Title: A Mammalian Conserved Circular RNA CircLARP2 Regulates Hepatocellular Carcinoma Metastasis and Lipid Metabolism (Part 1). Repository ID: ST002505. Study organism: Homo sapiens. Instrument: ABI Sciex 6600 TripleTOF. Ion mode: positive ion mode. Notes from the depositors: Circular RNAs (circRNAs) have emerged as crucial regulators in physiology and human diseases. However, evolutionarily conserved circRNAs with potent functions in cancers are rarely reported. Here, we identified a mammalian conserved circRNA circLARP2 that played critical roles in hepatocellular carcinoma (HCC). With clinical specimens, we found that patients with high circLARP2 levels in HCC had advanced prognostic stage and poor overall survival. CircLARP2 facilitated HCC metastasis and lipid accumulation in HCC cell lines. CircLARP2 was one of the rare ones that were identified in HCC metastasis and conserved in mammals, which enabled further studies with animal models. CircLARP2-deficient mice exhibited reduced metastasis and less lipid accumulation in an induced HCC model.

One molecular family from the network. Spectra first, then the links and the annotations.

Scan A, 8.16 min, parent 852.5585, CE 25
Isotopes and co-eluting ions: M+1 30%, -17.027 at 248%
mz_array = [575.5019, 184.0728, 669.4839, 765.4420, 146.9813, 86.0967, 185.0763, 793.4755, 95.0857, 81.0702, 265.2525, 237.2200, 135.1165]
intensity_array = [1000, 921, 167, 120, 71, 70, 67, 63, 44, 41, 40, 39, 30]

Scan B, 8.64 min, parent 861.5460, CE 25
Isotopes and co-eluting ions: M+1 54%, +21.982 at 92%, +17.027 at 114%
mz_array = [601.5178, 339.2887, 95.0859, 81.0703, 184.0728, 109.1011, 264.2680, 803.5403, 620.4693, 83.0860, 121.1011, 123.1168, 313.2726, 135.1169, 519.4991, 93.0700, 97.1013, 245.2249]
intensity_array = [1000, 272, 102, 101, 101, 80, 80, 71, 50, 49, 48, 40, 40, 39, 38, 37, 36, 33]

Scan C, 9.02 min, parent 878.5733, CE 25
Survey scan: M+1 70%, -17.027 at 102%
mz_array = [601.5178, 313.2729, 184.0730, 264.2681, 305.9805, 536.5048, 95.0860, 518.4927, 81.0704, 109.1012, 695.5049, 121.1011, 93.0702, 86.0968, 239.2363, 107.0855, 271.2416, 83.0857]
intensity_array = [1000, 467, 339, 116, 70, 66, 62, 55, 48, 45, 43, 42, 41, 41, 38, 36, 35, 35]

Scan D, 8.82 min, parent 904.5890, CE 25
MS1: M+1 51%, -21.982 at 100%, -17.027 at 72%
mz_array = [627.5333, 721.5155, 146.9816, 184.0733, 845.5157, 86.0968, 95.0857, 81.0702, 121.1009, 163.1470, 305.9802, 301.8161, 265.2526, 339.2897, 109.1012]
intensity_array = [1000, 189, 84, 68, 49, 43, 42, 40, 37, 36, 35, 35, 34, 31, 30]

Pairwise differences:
D = A +C4H4 (52.0305)
D = C +C2H2 (26.0157)
C = B +H3N (17.0273)

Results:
D: Likely formula C47H83O13P ([M+NH4]+, ion C47H87NO13P+).
A: Ion formula C43H83NO13P+; adduct and structure open. Class: Glycerophospholipids. This ion alone may not settle the call. (p = 0.96)
C: Ion formula C45H85NO13P+; adduct and structure open. This ion alone may not settle the call.
B: [M+H]+ of PI 36:3, C45H81O13P.
